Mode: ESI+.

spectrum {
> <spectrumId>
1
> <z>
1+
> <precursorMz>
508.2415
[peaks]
mz 70.066 | ab 100.0 | annotation C4H8N+; mz 120.081 | ab 40.1 | annotation C8H10N+; mz 141.103 | ab 50.9 | annotation C7H13N2O+; mz 157.098 | ab 10.4 | annotation C7H13N2O2+; mz 167.082 | ab 19.3 | annotation C8H11N2O2+; mz 169.098 | ab 49.3 | annotation C8H13N2O2+;
mz 185.093 | ab 27.0 | annotation C8H13N2O3+; mz 207.113 | ab 43.1 | annotation C11H15N2O2+; mz 235.108 | ab 23.6 | annotation C12H15N2O3+; mz 238.119 | ab 18.1 | annotation C11H16N3O3+; mz 253.119 | ab 14.1 | annotation C12H17N2O4+; mz 256.130 | ab 27.5 | annotation C11H18N3O4+;
mz 322.141 | ab 14.2 | annotation C15H20N3O5+; mz 332.161 | ab 8.8 | annotation C17H22N3O4+; mz 375.203 | ab 10.8; mz 403.199 | ab 12.0 | annotation C20H27N4O5+; mz 437.204 | ab 17.7 | annotation C20H29N4O7+ (loss of C3H5NO); mz 508.242 | ab 45.7 | annotation C23H34N5O8+ precursor
}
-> Ion C23H34N5O8+, likely [M+H]+ of C23H33N5O8; structure open. Likely class: Polypeptides. (p = 0.95). RT = 5.3 min.
Structure candidates for C23H33N5O8 [M+H]+, most likely first: CC(N)C(=O)N1CCCC1C(=O)NC(CO)C(=O)NC(Cc1ccccc1)C(=O)NC(CO)C(=O)O (in silico) (0.20) | other (0.80)

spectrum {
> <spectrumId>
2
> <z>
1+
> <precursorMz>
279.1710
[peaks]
mz 69.071 | ab 2.1 | annotation C5H9+; mz 70.066 | ab 14.4 | annotation C4H8N+; mz 72.082 | ab 4.6 | annotation C4H10N+; mz 74.061 | ab 2.1; mz 84.045 | ab 1.7 | annotation C4H6NO+; mz 84.082 | ab 6.0 | annotation C5H10N+;
mz 86.097 | ab 30.7 | annotation C5H12N+; mz 116.071 | ab 29.6 | annotation C5H10NO2+; mz 120.081 | ab 100.0 | annotation C8H10N+; mz 129.103 | ab 6.6 | annotation C6H13N2O+; mz 132.102 | ab 2.9 | annotation C6H14NO2+; mz 136.076 | ab 3.2 | annotation C8H10NO+;
mz 149.024 | ab 3.5 | annotation C8H5O3+; mz 158.997 | ab 2.0; mz 166.087 | ab 1.7 | annotation C9H12NO2+; mz 230.150 | ab 2.8; mz 233.166 | ab 2.1; mz 279.171 | ab 5.9 | annotation C15H23N2O3+ precursor
}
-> C15H22N2O3, [M+H]+: H-Leu-Phe-OH or an isomer (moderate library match). CC(C)CC(N)C(=O)NC(Cc1ccccc1)C(=O)O Could also be H-Phe-Leu-OH (CC(C)CC(NC(=O)C(N)Cc1ccccc1)C(=O)O). Compound class: Carboxylic acids and derivatives. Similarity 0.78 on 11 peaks. RT = 5.5 min

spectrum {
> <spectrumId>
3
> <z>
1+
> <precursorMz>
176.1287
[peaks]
mz 62.061 | ab 100.0 | annotation C2H8NO+; mz 69.071 | ab 12.0 | annotation C5H9+; mz 70.030 | ab 1.5; mz 72.045 | ab 1.3; mz 88.040 | ab 2.4; mz 98.976 | ab 2.9;
mz 116.986 | ab 1.1; mz 120.020 | ab 2.4; mz 130.066 | ab 4.6; mz 140.107 | ab 3.1; mz 148.076 | ab 2.3; mz 158.061 | ab 3.0;
mz 158.118 | ab 8.1 | annotation C8H16NO2+ (loss of H2O); mz 176.129 | ab 24.6 | annotation C8H18NO3+ precursor
}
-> Ion C8H18NO3+, likely [M+H]+ of C8H17NO3; structure open. Likely class: Organonitrogen compounds. (p = 0.98). RT = 5.4 min

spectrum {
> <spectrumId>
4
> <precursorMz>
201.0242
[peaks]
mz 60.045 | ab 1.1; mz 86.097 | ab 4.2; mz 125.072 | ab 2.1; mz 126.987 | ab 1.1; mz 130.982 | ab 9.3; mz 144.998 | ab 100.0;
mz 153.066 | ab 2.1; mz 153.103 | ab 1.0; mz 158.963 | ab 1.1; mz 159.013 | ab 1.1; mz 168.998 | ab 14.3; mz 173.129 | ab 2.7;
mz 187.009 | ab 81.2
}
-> Unknown. RT = 5.2 min

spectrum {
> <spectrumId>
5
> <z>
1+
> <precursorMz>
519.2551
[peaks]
mz 70.066 | ab 11.0 | annotation C4H8N+; mz 79.043 | ab 5.0; mz 240.102 | ab 7.7 | annotation C15H14NO2+; mz 242.075 | ab 5.2; mz 262.154 | ab 17.8 | annotation C12H21N3NaO2+; mz 268.816 | ab 5.0;
mz 292.811 | ab 4.8; mz 299.062 | ab 7.3; mz 349.753 | ab 5.3; mz 365.150 | ab 9.0; mz 392.112 | ab 5.0; mz 394.177 | ab 24.2;
mz 404.227 | ab 8.2 | annotation C18H31N5NaO4+; mz 405.213 | ab 20.5 | annotation C18H30N4NaO5+; mz 430.244 | ab 85.6 | annotation C20H33N5NaO4+ (loss of C2H3NO3); mz 499.216 | ab 5.6; mz 502.228 | ab 55.5 | annotation C22H33N5NaO7+ (loss of NH3); mz 519.257 | ab 100.0 | annotation C22H36N6NaO7+ precursor
}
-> Ion C22H36N6NaO7+, likely [M+Na]+ of C22H36N6O7; structure open. Likely class: Polypeptides. (p = 0.91). RT = 5.3 min.
Structure candidates for C22H36N6O7 [M+Na]+, most likely first: CCC(C)C(NC(=O)C1CCCN1C(=O)CN)C(=O)N1CCCC1C(=O)NC(CC(N)=O)C(=O)O (0.08) | CC(C)CC(NC(=O)C1CCCN1C(=O)CN)C(=O)N1CCCC1C(=O)NC(CC(N)=O)C(=O)O (in silico) (0.03) | other (0.89)

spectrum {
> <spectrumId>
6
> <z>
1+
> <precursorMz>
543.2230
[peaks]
mz 50.983 | ab 1.9; mz 66.977 | ab 2.1; mz 70.066 | ab 14.1 | annotation C4H8N+; mz 86.097 | ab 4.3 | annotation C5H12N+; mz 109.087 | ab 2.9; mz 113.948 | ab 2.9;
mz 157.084 | ab 2.5; mz 244.130 | ab 12.4 | annotation C10H18N3O4+; mz 245.133 | ab 4.2; mz 283.106 | ab 100.0 | annotation C14H16N2NaO3+; mz 359.383 | ab 3.3; mz 484.985 | ab 2.7
}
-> [2M+Na]+ of C14H16N2O3: cyclo(tyrosyl-prolyl), O=C1NC(Cc2ccc(O)cc2)C(=O)N2CCCC12, or an isomer much like it. Likely class: Carboxylic acids and derivatives. This ion alone may not settle the call. (p = 0.92). RT = 5.2 min

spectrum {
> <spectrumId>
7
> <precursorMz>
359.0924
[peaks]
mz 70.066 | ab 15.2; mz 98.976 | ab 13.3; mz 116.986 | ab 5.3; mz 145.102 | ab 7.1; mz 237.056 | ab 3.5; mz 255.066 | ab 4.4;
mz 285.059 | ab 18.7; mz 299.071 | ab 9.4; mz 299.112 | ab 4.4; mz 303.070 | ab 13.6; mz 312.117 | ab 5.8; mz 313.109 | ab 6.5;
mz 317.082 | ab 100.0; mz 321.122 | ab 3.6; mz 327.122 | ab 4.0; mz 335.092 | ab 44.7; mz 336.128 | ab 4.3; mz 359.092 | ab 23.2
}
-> Unassigned. RT = 4.9 min

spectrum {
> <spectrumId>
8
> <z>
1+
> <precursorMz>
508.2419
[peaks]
mz 70.066 | ab 100.0 | annotation C4H8N+; mz 86.097 | ab 6.8 | annotation C5H12N+; mz 120.081 | ab 30.1 | annotation C8H10N+; mz 141.103 | ab 52.8 | annotation C7H13N2O+; mz 167.082 | ab 7.4 | annotation C8H11N2O2+; mz 169.098 | ab 39.9 | annotation C8H13N2O2+;
mz 185.093 | ab 20.0 | annotation C8H13N2O3+; mz 185.166 | ab 6.6 | annotation C10H21N2O+; mz 207.113 | ab 31.7 | annotation C11H15N2O2+; mz 235.108 | ab 20.8 | annotation C12H15N2O3+; mz 238.119 | ab 8.3 | annotation C11H16N3O3+; mz 253.119 | ab 7.5 | annotation C12H17N2O4+;
mz 256.129 | ab 8.6 | annotation C11H18N3O4+; mz 322.141 | ab 6.3 | annotation C15H20N3O5+; mz 375.203 | ab 6.6 | annotation C18H31O8+; mz 402.180 | ab 9.2; mz 403.197 | ab 20.0 | annotation C17H29N3O8+•; mz 508.241 | ab 26.7 | annotation C23H34N5O8+ precursor
}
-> Ion C23H34N5O8+, likely [M+H]+ of C23H33N5O8; structure open. Likely class: Polypeptides. (p = 0.94). RT = 4.9 min.
Structure candidates for C23H33N5O8 [M+H]+, most likely first: CC(N)C(=O)N1CCCC1C(=O)NC(CO)C(=O)NC(Cc1ccccc1)C(=O)NC(CO)C(=O)O (in silico) (0.20) | other (0.80)

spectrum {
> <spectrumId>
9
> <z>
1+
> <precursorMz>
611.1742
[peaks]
mz 74.037 | ab 3.0; mz 97.029 | ab 100.0 | annotation C5H5O2+; mz 136.062 | ab 92.9 | annotation C5H6N5+; mz 150.078 | ab 12.6; mz 181.935 | ab 2.8; mz 188.103 | ab 2.9;
mz 250.094 | ab 17.5; mz 268.104 | ab 5.0; mz 295.036 | ab 3.0; mz 323.053 | ab 6.7; mz 344.075 | ab 5.8; mz 355.746 | ab 3.4;
mz 362.087 | ab 6.3 | annotation C11H17N5O7P+; mz 382.996 | ab 3.3; mz 425.293 | ab 3.0; mz 459.492 | ab 3.7; mz 476.120 | ab 27.2; mz 518.170 | ab 3.5
}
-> Ion C21H28N10O10P+, likely [M+H]+ of C21H27N10O10P; structure open. Likely class: Purine nucleotides. (p = 0.96). RT = 5.5 min

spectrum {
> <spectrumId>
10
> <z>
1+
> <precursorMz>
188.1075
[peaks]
mz 74.061 | ab 47.7 | annotation C3H8NO+; mz 91.055 | ab 2.6; mz 118.066 | ab 21.2 | annotation C8H8N+ (loss of C4H6O); mz 132.959 | ab 4.3; mz 140.053 | ab 3.2; mz 142.065 | ab 2.9;
mz 144.081 | ab 22.7 | annotation C10H10N+ (loss of C2H4O); mz 144.998 | ab 4.3; mz 145.969 | ab 2.8; mz 145.998 | ab 11.7; mz 146.060 | ab 100.0 | annotation C9H8NO+ (loss of C3H6); mz 150.969 | ab 2.9;
mz 160.076 | ab 11.1 | annotation C10H10NO+ (loss of C2H4); mz 170.064 | ab 60.1; mz 173.985 | ab 2.9; mz 177.835 | ab 2.8; mz 186.092 | ab 3.1; mz 188.107 | ab 23.8 | annotation C12H14NO+ precursor
}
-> The ion is C12H14NO+. (p = 0.99). RT = 5.3 min.
Structure candidates for C12H13NO [M+H]+, most likely first: 1-propan-2-ylindole-3-carbaldehyde, CC(C)n1cc(C=O)c2ccccc21 (0.10) | other (0.90)

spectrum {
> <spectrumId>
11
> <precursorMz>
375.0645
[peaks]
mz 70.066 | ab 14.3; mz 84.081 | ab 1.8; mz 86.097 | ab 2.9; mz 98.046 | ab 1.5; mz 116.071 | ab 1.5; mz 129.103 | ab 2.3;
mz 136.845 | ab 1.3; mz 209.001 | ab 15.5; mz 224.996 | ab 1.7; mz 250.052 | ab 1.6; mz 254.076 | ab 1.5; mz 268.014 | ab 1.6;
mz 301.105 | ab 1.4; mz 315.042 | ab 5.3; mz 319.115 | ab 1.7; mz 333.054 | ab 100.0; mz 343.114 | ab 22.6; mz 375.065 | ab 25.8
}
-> No confident match or formula. RT = 5.3 min

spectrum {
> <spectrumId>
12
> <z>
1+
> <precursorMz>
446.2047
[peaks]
mz 70.066 | ab 100.0 | annotation C4H8N+; mz 84.082 | ab 3.1; mz 91.058 | ab 3.0; mz 125.071 | ab 61.7 | annotation C6H9N2O+; mz 130.066 | ab 4.3 | annotation C9H8N+; mz 159.092 | ab 40.9 | annotation C10H11N2+;
mz 170.061 | ab 14.4 | annotation C11H8NO+; mz 199.087 | ab 3.3; mz 227.082 | ab 4.8 | annotation C13H11N2O2+; mz 244.108 | ab 3.0; mz 256.145 | ab 48.7 | annotation C15H18N3O+; mz 284.140 | ab 56.0 | annotation C16H18N3O2+;
mz 332.125 | ab 12.3 | annotation C16H18N3O5+; mz 341.162 | ab 11.8 | annotation C18H21N4O3+; mz 349.152 | ab 16.8 | annotation C16H21N4O5+ (loss of C5H7NO); mz 360.027 | ab 3.3; mz 428.194 | ab 3.0; mz 446.205 | ab 18.7 | annotation C21H28N5O6+ precursor
}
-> Ion C21H28N5O6+, likely [M+H]+ of C21H27N5O6; structure open. Likely class: Polypeptides. (p = 1.00). RT = 5.0 min.
Structure candidates for C21H27N5O6 [M+H]+, most likely first: O=C(CNC(=O)C(Cc1c[nH]c2ccccc12)NC(=O)C1CCCN1)NC(CO)C(=O)O (in silico) (0.20) | other (0.80)

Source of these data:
Organism: Bacillus amyloliquefaciens
Acquired on: Q Exactive
Study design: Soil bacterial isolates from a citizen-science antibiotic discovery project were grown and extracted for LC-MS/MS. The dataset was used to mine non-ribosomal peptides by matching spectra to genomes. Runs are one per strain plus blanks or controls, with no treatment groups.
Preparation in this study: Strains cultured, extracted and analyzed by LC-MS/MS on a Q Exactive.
This injection: strain: GZYCT-4
Data set: Tiny Earth JGI strains Batch 1
